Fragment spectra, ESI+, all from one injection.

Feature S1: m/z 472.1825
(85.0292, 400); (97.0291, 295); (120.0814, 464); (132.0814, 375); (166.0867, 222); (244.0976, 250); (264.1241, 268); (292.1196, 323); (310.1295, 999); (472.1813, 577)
Assigned ions: 310.1295 C15H20NO6+, 292.1196 C15H18NO5+, 132.0814 C9H10N+, 120.0814 C8H10N+, 97.0291 C5H5O2+, 85.0292 C4H5O2+. The ion is C21H30NO11+. (p = 0.99). RT = 2.2 min

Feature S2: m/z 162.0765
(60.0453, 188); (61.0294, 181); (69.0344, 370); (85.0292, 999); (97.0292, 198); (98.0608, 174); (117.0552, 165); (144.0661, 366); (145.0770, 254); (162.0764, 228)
Fragment formulas: 144.0661 C6H10NO3+, 85.0292 C4H5O2+, 69.0344 C4H5O+. The ion is C6H12NO4+. (p = 1.00). RT = 2.0 min.
Chance of each structure for C6H13NO5 [M+H-H2O]+: 2-amino-6-(hydroxymethyl)oxane-3,4,5-triol, NC1OC(CO)C(O)C(O)C1O, p=0.13; 2-amino-5-[(1R)-1,2-dihydroxyethyl]oxolane-3,4-diol, NC1OC(C(O)CO)C(O)C1O, p=0.04; 2-[amino(hydroxy)methyl]-5-(hydroxymethyl)oxolane-3,4-diol, NC(O)C1OC(CO)C(O)C1O, p=0.03; 3-amino-3-deoxy-glucopyranose, NC1C(O)C(O)OC(CO)C1O, p=0.03; not listed, p=0.77

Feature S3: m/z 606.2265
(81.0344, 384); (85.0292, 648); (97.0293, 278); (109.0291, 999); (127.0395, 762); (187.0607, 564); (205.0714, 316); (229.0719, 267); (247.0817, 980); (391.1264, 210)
Fragments: 247.0817 C10H15O7+, 109.0291 C6H5O2+. Ion C22H40NO18+, likely [M+NH4]+ of C22H36O18; structure open. Likely class: Organooxygen compounds. (p = 0.97). RT = 1.8 min

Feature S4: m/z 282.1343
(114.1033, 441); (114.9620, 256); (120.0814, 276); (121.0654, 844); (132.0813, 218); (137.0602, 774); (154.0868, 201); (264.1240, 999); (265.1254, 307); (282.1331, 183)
Main product ions: 264.1240 C14H18NO4+, 154.0868 C8H12NO2+, 137.0602 C8H9O2+, 132.0813 C9H10N+, 121.0654 C8H9O+, 120.0814 C8H10N+. The ion is C14H20NO5+. (p = 0.99). RT = 2.1 min.
Chance of each structure for C14H19NO5 [M+H]+: O=C(O)CCCC(NCCc1ccc(O)cc1)C(=O)O, p=0.10; not listed, p=0.90

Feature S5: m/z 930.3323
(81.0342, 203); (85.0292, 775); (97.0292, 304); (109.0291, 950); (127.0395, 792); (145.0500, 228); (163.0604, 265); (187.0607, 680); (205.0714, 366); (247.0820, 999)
Main product ions: 247.0820 C10H15O7+, 109.0291 C6H5O2+. Ion C34H60NO28+, likely [M+NH4]+ of C34H56O28; structure open. (p = 0.93). RT = 1.9 min

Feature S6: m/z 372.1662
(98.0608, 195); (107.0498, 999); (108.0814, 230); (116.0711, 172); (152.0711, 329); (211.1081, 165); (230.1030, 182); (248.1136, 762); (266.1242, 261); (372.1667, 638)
Main product ions: 248.1136 C10H18NO6+, 152.0711 C8H10NO2+, 107.0498 C7H7O+. Tentative composition C17H26NO8+. (p = 0.81). RT = 1.9 min

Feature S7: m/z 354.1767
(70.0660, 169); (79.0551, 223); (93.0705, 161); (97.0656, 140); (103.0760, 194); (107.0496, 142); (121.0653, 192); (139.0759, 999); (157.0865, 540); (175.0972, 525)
Ion C14H28NO9+, likely [M+NH4]+ of C14H24O9; structure open. (p = 0.94). RT = 2.1 min.
Chance of each structure for C14H24O9 [M+NH4]+: O=C(O)CC1(O)CCC(OC2OC(CO)C(O)C(O)C2O)CC1 (in silico), p=0.09; O=C(O)CC1(OC2OC(CO)C(O)C(O)C2O)CCC(O)CC1, p=0.09; not listed, p=0.82

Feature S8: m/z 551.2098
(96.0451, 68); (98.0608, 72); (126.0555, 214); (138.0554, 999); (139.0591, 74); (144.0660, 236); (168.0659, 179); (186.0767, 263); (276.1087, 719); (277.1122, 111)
Fragments: 276.1087 C11H18NO7+, 186.0767 C8H12NO4+, 144.0660 C6H10NO3+, 138.0554 C7H8NO2+. The ion is C22H35N2O14+. (p = 0.94). RT = 2.0 min

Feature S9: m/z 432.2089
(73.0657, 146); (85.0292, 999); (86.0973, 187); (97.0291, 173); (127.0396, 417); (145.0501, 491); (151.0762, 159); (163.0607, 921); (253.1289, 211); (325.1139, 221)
Ion C16H34NO12+, likely [M+NH4]+ of C16H30O12; structure open. (p = 0.96). RT = 1.9 min

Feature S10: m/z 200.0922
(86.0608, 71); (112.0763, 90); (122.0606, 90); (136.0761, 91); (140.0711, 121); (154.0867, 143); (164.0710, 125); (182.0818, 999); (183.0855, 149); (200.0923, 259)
Fragment formulas: 182.0818 C9H12NO3+, 164.0710 C9H10NO2+, 154.0867 C8H12NO2+. The ion is C9H14NO4+. (p = 0.99). RT = 2.1 min

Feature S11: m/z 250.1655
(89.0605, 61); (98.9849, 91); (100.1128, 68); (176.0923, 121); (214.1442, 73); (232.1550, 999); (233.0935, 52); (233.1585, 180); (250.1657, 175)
Fragments: 232.1550 C11H22NO4+, 214.1442 C11H20NO3+, 176.0923 C7H14NO4+. Ion C11H24NO5+, likely [M+H]+ of C11H23NO5; structure open. Likely class: Organooxygen compounds. (p = 0.99). RT = 1.9 min

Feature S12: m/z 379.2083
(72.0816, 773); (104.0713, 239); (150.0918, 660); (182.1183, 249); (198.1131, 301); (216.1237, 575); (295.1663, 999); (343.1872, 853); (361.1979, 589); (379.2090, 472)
Main product ions: 295.1663 C15H23N2O4+, 72.0816 C4H10N+. Ion C16H31N2O8+, likely [M+H]+ of C16H30N2O8; structure open. Likely class: Carboxylic acids and derivatives. (p = 0.98). RT = 2.0 min.
Chance of each structure for C16H30N2O8 [M+H]+: CC(C)C(NC(=O)C(NCC(=O)C(O)C(O)C(O)CO)C(C)C)C(=O)O (in silico), p=0.12; CC(C)C(NC(=O)C(NCC1(O)OC(CO)C(O)C1O)C(C)C)C(=O)O (in silico), p=0.04; not listed, p=0.84

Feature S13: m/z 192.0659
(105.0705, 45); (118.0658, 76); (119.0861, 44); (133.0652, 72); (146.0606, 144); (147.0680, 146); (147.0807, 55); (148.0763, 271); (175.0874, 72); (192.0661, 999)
Main product ions: 148.0763 C9H10NO+, 146.0606 C9H8NO+, 133.0652 C9H9O+, 118.0658 C8H8N+, 105.0705 C8H9+. The ion is C10H10NO3+. (p = 1.00). RT = 1.9 min

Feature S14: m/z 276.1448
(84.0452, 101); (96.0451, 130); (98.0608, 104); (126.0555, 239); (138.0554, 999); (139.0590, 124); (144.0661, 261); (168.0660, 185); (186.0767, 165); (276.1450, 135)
Main product ions: 144.0661 C6H10NO3+, 138.0554 C7H8NO2+. The ion is C12H22NO6+. (p = 1.00). RT = 1.9 min.
Chance of each structure: CC(=O)NC1C(OC2CCC2)OC(CO)C(O)C1O as [M+H]+, p=0.18; CC(C)CC(NC(C=O)C(O)C(O)C(O)CO)C(=O)O as [M+H-H2O]+, p=0.09; not listed, p=0.73

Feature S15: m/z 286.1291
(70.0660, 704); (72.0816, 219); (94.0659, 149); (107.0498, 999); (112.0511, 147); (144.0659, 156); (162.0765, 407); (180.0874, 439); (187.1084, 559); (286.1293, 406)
Fragments: 107.0498 C7H7O+, 70.0660 C4H8N+. Ion C13H20NO6+, likely [M+H]+ of C13H19NO6; structure open. (p = 0.98). RT = 1.8 min

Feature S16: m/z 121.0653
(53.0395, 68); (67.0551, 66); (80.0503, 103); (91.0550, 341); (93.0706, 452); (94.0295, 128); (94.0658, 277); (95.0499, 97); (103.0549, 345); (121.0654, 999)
Main product ions: 103.0549 C8H7+, 95.0499 C6H7O+, 93.0706 C7H9+, 91.0550 C7H7+, 67.0551 C5H7+, 53.0395 C4H5+. The ion is C8H9O+. (p = 1.00). RT = 2.2 min

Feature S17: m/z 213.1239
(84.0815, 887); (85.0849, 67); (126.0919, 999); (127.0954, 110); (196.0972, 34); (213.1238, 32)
Peaks explained: 126.0919 C7H12NO+, 84.0815 C5H10N+. The ion is C10H17N2O3+. Possibly formed in the source. (p = 0.99). RT = 2.1 min

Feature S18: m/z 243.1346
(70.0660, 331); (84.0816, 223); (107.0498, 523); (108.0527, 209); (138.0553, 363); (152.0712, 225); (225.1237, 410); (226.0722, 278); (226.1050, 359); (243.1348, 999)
Main product ions: 225.1237 C11H17N2O3+, 152.0712 C8H10NO2+, 138.0553 C7H8NO2+, 107.0498 C7H7O+, 84.0816 C5H10N+, 70.0660 C4H8N+. The ion is C11H19N2O4+. (p = 0.96). RT = 1.9 min

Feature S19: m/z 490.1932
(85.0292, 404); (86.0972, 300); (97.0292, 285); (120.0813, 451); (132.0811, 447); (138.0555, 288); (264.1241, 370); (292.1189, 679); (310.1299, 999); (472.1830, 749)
Main product ions: 472.1830 C21H30NO11+, 310.1299 C15H20NO6+. Ion C21H32NO12+, likely [M+H]+ of C21H31NO12; structure open. (p = 0.96). RT = 1.9 min.
Chance of each structure for C21H31NO12 [M+H]+: O=C(O)C(Cc1ccccc1)NCC1(O)OCC(O)C(OC2OC(CO)C(O)C(O)C2O)C1O, p=0.19; O=C(O)C(Cc1ccccc1)NCC1(O)OC(CO)C(OC2OC(CO)C(O)C(O)C2O)C1O (in silico), p=0.05; not listed, p=0.76

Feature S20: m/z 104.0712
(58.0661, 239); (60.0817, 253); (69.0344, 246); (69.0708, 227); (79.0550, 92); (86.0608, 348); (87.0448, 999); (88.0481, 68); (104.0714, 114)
Peaks explained: 87.0448 C4H7O2+, 86.0608 C4H8NO+, 60.0817 C3H10N+. Ion C4H10NO2+, likely [M+H]+ of C4H9NO2; structure open. (p = 0.91). RT = 2.1 min.
Chance of each structure for C4H9NO2 [M+H]+: gamma-Aminobutyric acid, NCCCC(=O)O, p=0.36; not listed, p=0.64

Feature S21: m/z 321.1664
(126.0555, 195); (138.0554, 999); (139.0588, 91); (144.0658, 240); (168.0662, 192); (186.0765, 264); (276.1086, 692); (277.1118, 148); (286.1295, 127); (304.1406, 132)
The ion is C13H25N2O7+. Likely class: Organooxygen compounds. (p = 1.00). RT = 2.0 min

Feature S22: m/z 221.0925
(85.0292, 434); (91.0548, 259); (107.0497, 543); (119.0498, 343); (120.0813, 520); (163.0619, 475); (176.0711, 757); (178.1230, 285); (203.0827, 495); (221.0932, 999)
Peaks explained: 176.0711 C10H10NO2+, 107.0497 C7H7O+. The ion is C11H13N2O3+. (p = 0.99). RT = 2.0 min

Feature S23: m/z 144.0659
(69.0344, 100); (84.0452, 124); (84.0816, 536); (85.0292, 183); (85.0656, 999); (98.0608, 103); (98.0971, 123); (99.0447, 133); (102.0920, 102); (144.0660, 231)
Main product ions: 99.0447 C5H7O2+, 85.0656 C5H9O+, 85.0292 C4H5O2+, 84.0452 C4H6NO+. The ion is C6H10NO3+. (p = 0.99). RT = 2.2 min

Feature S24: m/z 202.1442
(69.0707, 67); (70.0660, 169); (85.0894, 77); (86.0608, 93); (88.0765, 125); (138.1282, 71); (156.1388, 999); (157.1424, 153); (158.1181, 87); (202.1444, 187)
Main product ions: 158.1181 C8H16NO2+, 156.1388 C9H18NO+, 138.1282 C9H16N+, 88.0765 C4H10NO+, 86.0608 C4H8NO+, 70.0660 C4H8N+. Ion C10H20NO3+, likely [M+H]+ of C10H19NO3; structure open. Likely class: Carboxylic acids and derivatives. (p = 0.96). RT = 2.1 min.
Chance of each structure for C10H19NO3 [M+H]+: CC(=O)C(C)NC(CC(C)C)C(=O)O (in silico), p=0.08; CCC(C)C(NC(C)C(C)=O)C(=O)O (in silico), p=0.07; not listed, p=0.85

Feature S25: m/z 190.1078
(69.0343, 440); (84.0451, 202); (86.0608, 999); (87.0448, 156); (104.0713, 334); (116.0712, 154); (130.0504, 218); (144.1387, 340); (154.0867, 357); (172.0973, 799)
Peaks explained: 172.0973 C8H14NO3+, 154.0867 C8H12NO2+, 86.0608 C4H8NO+, 69.0343 C4H5O+. The ion is C8H16NO4+. (p = 1.00). RT = 2.0 min

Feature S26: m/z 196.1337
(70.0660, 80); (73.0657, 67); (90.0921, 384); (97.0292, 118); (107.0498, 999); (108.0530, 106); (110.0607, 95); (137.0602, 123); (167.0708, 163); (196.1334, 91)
Main product ions: 137.0602 C8H9O2+, 107.0498 C7H7O+, 90.0921 C4H12NO+. The ion is C11H18NO2+. (p = 1.00). RT = 1.9 min

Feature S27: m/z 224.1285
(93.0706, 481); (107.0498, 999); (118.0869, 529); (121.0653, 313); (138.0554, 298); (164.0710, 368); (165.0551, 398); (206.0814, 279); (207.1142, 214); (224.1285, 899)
The ion is C12H18NO3+. (p = 1.00). RT = 2.2 min

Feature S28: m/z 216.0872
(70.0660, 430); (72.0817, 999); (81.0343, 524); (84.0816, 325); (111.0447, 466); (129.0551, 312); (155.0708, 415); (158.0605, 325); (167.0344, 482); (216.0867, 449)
Assigned ions: 167.0344 C8H7O4+, 111.0447 C6H7O2+, 81.0343 C5H5O+, 72.0817 C4H10N+. The ion is C9H14NO5+. (p = 0.99). RT = 2.1 min

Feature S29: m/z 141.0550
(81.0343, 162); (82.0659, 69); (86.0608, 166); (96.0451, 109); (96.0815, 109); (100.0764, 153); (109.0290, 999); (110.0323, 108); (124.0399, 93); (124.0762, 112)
Fragment formulas: 109.0290 C6H5O2+, 81.0343 C5H5O+. Ion C7H9O3+, likely [M+H]+ of C7H8O3; structure open. (p = 0.98). RT = 1.8 min.
Chance of each structure for C7H8O3 [M+H]+: 2-Methoxyhydroquinone, COc1cc(O)ccc1O, p=0.16; 3-Methoxycatechol, COc1cccc(O)c1O, p=0.12; 2-methoxyresorcinol, COc1c(O)cccc1O, p=0.04; 4-methoxybenzene-1,3-diol, COc1ccc(O)cc1O, p=0.04; not listed, p=0.64

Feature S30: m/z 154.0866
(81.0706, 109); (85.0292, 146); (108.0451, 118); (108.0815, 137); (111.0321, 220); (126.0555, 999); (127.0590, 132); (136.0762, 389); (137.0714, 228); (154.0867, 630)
Fragment formulas: 136.0762 C8H10NO+, 126.0555 C6H8NO2+. The ion is C8H12NO2+. (p = 0.98). RT = 1.9 min

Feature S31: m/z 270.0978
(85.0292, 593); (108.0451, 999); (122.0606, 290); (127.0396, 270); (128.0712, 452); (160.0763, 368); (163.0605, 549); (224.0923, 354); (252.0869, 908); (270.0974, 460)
Peaks explained: 163.0605 C6H11O5+, 108.0451 C6H6NO+, 85.0292 C4H5O2+. The ion is C12H16NO6+. (p = 0.99). RT = 1.8 min

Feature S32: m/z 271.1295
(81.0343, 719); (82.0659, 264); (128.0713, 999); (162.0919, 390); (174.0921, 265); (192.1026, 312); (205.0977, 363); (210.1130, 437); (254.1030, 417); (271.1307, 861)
Main product ions: 210.1130 C11H16NO3+, 128.0713 C6H10NO2+, 81.0343 C5H5O+. The ion is C12H19N2O5+. (p = 0.97). RT = 1.9 min

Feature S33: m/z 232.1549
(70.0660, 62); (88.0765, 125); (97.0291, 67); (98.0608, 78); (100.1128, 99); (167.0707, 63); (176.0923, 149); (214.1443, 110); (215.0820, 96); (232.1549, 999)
The ion is C11H22NO4+. (p = 0.98). RT = 1.9 min

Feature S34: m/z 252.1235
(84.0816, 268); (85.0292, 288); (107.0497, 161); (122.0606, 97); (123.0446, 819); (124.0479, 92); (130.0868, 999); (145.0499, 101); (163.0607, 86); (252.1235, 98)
Peaks explained: 130.0868 C6H12NO2+, 123.0446 C7H7O2+, 85.0292 C4H5O2+. Ion C13H18NO4+, likely [M+H]+ of C13H17NO4; structure open. (p = 0.97). RT = 1.8 min

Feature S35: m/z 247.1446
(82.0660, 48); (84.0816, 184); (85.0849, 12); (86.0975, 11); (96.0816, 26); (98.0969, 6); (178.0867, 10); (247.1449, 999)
Fragment formulas: 96.0816 C6H10N+, 86.0975 C5H12N+, 84.0816 C5H10N+, 82.0660 C5H8N+. The ion is C14H19N2O2+. (p = 0.99). RT = 2.2 min

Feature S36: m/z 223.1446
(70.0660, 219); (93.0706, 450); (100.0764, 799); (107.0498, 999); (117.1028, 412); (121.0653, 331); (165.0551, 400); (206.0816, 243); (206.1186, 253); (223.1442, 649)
The ion is C12H19N2O2+. (p = 0.93). RT = 1.9 min

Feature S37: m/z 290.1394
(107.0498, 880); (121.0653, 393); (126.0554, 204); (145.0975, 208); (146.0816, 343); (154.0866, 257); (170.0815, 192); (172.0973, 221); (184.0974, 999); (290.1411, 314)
Fragments: 184.0974 C9H14NO3+, 121.0653 C8H9O+, 107.0498 C7H7O+. The ion is C16H20NO4+. (p = 1.00). RT = 1.9 min

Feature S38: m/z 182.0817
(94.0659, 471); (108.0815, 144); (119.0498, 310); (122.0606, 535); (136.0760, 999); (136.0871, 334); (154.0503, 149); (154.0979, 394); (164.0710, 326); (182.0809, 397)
Fragments: 136.0760 C8H10NO+, 122.0606 C7H8NO+. Ion C9H12NO3+, likely [M+H]+ of C9H11NO3; structure open. (p = 0.85). RT = 1.9 min.
Chance of each structure for C9H11NO3 [M+H]+: Tyrosine, NC(Cc1ccc(O)cc1)C(=O)O, p=0.14; 3-Amino-3-(4-hydroxyphenyl)propionic acid, NC(CC(=O)O)c1ccc(O)cc1, p=0.04; N-[furan-2-yl(hydroxy)methyl]-2-methylprop-2-enamide, C=C(C)C(=O)NC(O)c1ccco1, p=0.03; not listed, p=0.79

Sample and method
Organism or sample type: Cyrtopodium glutiniferum
Mass spectrometer: Q Exactive Plus
Preparation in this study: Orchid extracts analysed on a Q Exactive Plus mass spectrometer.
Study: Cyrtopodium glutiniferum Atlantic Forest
